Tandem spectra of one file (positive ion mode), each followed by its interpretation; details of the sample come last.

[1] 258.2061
Major (15-100%): 240.1955 [C14H26NO2+ loss of H2O] 258.2057 [C14H28NO3+ (precursor)] | Minor (0-15%): 53.9945 69.9807 70.0654 [C4H8N+] 82.8668 222.1849 [C14H24NO+ loss of 2 H2O]
Ion C14H28NO3+, likely [M+H]+ of C14H27NO3; structure open. It comes off at 160 s.
Candidates for C14H27NO3 [M+H]+, with the chance of each: CC1NC(CCCCCCCC(=O)O)CCC1O, p=0.21 | not listed, p=0.79

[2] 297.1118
Major (15-100%): 123.0439 [C7H7O2+] 145.0646 [C10H9O+] 149.0596 [C9H9O2+] 161.0598 [C10H9O2+] 187.0751 [C12H11O2+] 279.1008 [C18H15O3+ loss of H2O] 297.1112 [C18H17O4+ (precursor)] | Minor (0-15%): 209.0963 [C15H13O+ loss of C3H4O3] 213.0918 [C14H13O2+ loss of C4H4O2] 223.1114 [C16H15O+ loss of C2H2O3] 227.1057 [C15H15O2+ loss of C3H2O2] 233.0969 237.0905 [C16H13O2+ loss of C2H4O2] 251.1077 255.1009 [C16H15O3+ loss of C2H2O] 261.0905 [C18H13O2+ loss of 2 H2O] 280.1037
Composition C18H17O4+; not identified further. It comes off at 160 s.

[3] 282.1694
Major (15-100%): 264.1584 [C15H22NO3+ loss of H2O] 282.1689 [C15H24NO4+ (precursor)] | Minor (0-15%): 81.9889 84.0808 [C5H10N+] 88.0533 188.8174 237.1966
Ion C15H24NO4+, likely [M+H]+ of C15H23NO4; structure open. It comes off at 157 s.
Candidates for C15H23NO4 [M+H]+, with the chance of each: ethyl 4-[bis(2-hydroxypropyl)amino]benzoate, CCOC(=O)c1ccc(N(CC(C)O)CC(C)O)cc1, p=0.42 | piperidin-2-yl-(2,3,4-trimethoxyphenyl)methanol, COc1ccc(C(O)C2CCCCN2)c(OC)c1OC, p=0.04 | not listed, p=0.54

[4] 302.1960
Major (15-100%): 101.0597 [C5H9O2+] 112.0755 [C6H10NO+] 140.0704 [C7H10NO2+] 184.1336 [C10H18NO2+] 266.1747 [C15H24NO3+ loss of 2 H2O] 302.1956 [C15H28NO5+ (precursor)] | Minor (0-15%): 55.0546 [C4H7+] 83.0491 [C5H7O+] 84.0807 [C5H10N+] 86.0510 100.0755 [C5H10NO+] 121.1007 [C9H13+] 141.0735 151.8589 166.1224 [C10H16NO+] 202.1437 [C10H20NO3+] 238.1796 [C14H24NO2+ loss of CH2O2 + H2O]
Ion C15H28NO5+, likely [M+H]+ of C15H27NO5; structure open. Class: Fatty Acyls. It comes off at 158 s.

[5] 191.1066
Major (15-100%): 67.0545 [C5H7+] 131.0853 [C10H11+ loss of C2H4O2] 135.1165 [C10H15+ loss of C2O2] 145.1010 [C11H13+ loss of CH2O2] 147.0803 [C10H11O+ loss of C2H4O] 149.0959 [C10H13O+ loss of C2H2O] 163.1114 [C11H15O+ loss of CO] 173.0957 [C12H13O+ loss of H2O] 191.1062 [C12H15O2+ (precursor)] | Minor (0-15%): 79.0543 [C6H7+] 91.0539 [C7H7+] 93.0697 [C7H9+ loss of C5H6O2] 107.0854 [C8H11+ loss of C4H4O2] 117.0695 [C9H9+ loss of C3H6O2] 119.0852 [C9H11+ loss of C3H4O2] 121.1008 [C9H13+ loss of C3H2O2] 129.0697 [C10H9+ loss of C2H6O2] 164.1151
Composition C12H15O2+; not identified further. It comes off at 160 s.

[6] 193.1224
Major (15-100%): 133.1009 [C10H13+ loss of C2H4O2] 135.0437 [C8H7O2+ loss of C4H10] 147.1168 [C11H15+ loss of CH2O2] 193.1218 [C12H17O2+ (precursor)] | Minor (0-15%): 58.0656 91.0541 [C7H7+] 105.0697 [C8H9+ loss of C4H8O2] 111.9681 119.0854 131.0851 [C10H11+ loss of C2H6O2] 134.1042 175.1115 [C12H15O+ loss of H2O]
Composition C12H17O2+; not identified further. It comes off at 157 s.

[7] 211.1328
Major (15-100%): 69.0702 [C5H9+ (*CC=CCC)] 105.0697 [C8H9+] 133.1010 [C10H13+ loss of C2H6O3] 147.1165 [C11H15+ loss of CH2O2 + H2O] 151.1115 [C10H15O+ (*C1CCC(=O)C1CC=CCC)] 155.0701 [C8H11O3+ (*CC1C(=O)CCC1CC(=O)O)] 175.1118 [C12H15O+ loss of 2 H2O] 193.1222 [C12H17O2+ loss of H2O] 211.1325 [C12H19O3+ (precursor)] | Minor (0-15%): 81.0700 [C6H9+] 85.0648 [C5H9O+] 91.0542 [C7H7+] 93.0699 [C7H9+] 107.0852 [C8H11+] 109.0646 [C7H9O+] 131.0858 [C10H11+ loss of C2H8O3] 134.1043 165.1273 [C11H17O+ loss of CH2O2]
Jasmonic acid, C12H18O3, [M+H]+, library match (level 2). SMILES C(C)C=CCC1C(=O)CCC1CC(=O)O. Compound class: Lipids and lipid-like molecules > Fatty Acyls. It comes off at 162 s.

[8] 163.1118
Major (15-100%): 79.0543 [C6H7+ loss of C5H8O] 93.0697 [C7H9+ loss of C4H6O] 107.0853 [C8H11+ loss of C3H4O] 119.0853 [C9H11+ loss of C2H4O] 135.1166 [C10H15+ loss of CO] 163.1115 [C11H15O+ (precursor)] | Minor (0-15%): 67.0544 [C5H7+ loss of C6H8O] 81.0699 [C6H9+ loss of C5H6O] 91.0541 [C7H7+ loss of C4H8O] 97.0647 [C6H9O+ loss of C5H6] 105.0697 [C8H9+ loss of C3H6O] 117.0696 [C9H9+ loss of C2H6O] 120.0883 121.0647 [C8H9O+ loss of C3H6] 121.1009 [C9H13+ loss of C2H2O] 136.1202 139.9817 145.1009 [C11H13+ loss of H2O]
Composition C11H15O+; not identified further. It comes off at 160 s.

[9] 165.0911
Major (15-100%): 91.0542 [C7H7+ loss of C3H6O2] 119.0854 [C9H11+ loss of CH2O2] 120.0806 137.0959 [C9H13O+ loss of CO] 142.9668 | Minor (0-15%): 93.0699 [C7H9+ loss of C3H4O2] 120.0889 147.0804 [C10H11O+ loss of H2O] 165.0905 [C10H13O2+ (precursor)]
Level 4: C10H13O2+. It comes off at 164 s.

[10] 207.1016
Major (15-100%): 84.9597 91.0541 [C7H7+] 105.0699 [C8H9+] 117.0703 [C9H9+ loss of C3H6O3] 119.0853 [C9H11+ loss of C3H4O3] 125.0600 [C7H9O2+ loss of C5H6O] 133.1006 [C10H13+ loss of C2H2O3] 143.0857 [C11H11+ loss of CH2O2 + H2O] 147.0807 [C10H11O+ loss of C2H4O2] 161.0958 [C11H13O+ loss of CH2O2] 163.1120 [C11H15O+ loss of CO2] 179.1071 [C11H15O2+ loss of CO] 189.0914 [C12H13O2+ loss of H2O] 207.1010 [C12H15O3+ (precursor)] | Minor (0-15%): 125.9863 145.1007 [C11H13+ loss of CH2O3] 149.0596 [C9H9O2+ loss of C3H6O] 161.0119
Composition C12H15O3+; not identified further. It comes off at 164 s.
Candidates for C12H14O3 [M+H]+, with the chance of each: 4-methyl-2-oxatricyclo[6.3.1.04,12]dodec-7-ene-3,9-dione, CC12CCC=C3C(=O)CCC(OC1=O)C32, p=0.08 | 3a,4,5,6,9,10-hexahydro-1H-benzo[d][1]benzofuran-2,8-dione, O=C1C=C2CCCC3OC(=O)CC23CC1, p=0.08 | CC12CCC(=O)C1C1(C=CC(=O)O1)CC2, p=0.06 | not listed, p=0.78

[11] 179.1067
Major (15-100%): 91.0541 [C7H7+ loss of C4H8O2] 119.0853 [C9H11+ loss of C2H4O2] 133.1010 [C10H13+ loss of CH2O2] 161.0959 [C11H13O+ loss of H2O] 179.1064 [C11H15O2+ (precursor)] | Minor (0-15%): 56.9652 105.0698 [C8H9+ loss of C3H6O2] 117.0696 [C9H9+ loss of C2H6O2] 120.0885 135.0803 [C9H11O+ loss of C2H4O] 137.0958 [C9H13O+ loss of C2H2O]
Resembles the [M+H-H2O]+ spectrum of 3-hydroxy-4,6-nonadienoic acid (CCC=CC=CC(O)CC(=O)O, m/z 153.0910); the precursor differs by +C2H2. Ion formula C11H15O2+. Suggests C2H2 more (two carbons and a double bond). The scaffold is a hypothesis. Possibly an in-source product of scan 10. It comes off at 163 s.

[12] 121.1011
Major (15-100%): 67.0545 [C5H7+ loss of C4H6] 79.0543 [C6H7+ loss of C3H6] 93.0698 [C7H9+ loss of C2H4] 121.1010 [C9H13+ (precursor)] | Minor (0-15%): 55.0547 [C4H7+ loss of C5H6] 80.0576 91.0542 [C7H7+ loss of C2H6] 94.0730 105.0697
Composition C9H13+; not identified further. Possibly formed in the source. It comes off at 160 s.

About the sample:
Organism: Rattus
Acquired on: Q Exactive
Preparation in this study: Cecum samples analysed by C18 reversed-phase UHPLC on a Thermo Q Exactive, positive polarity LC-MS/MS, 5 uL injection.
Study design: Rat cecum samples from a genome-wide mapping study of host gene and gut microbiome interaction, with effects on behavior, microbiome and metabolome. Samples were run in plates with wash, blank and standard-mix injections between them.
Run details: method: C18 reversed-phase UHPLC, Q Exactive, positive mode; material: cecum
Title: SEED - Rat Cecum
Repository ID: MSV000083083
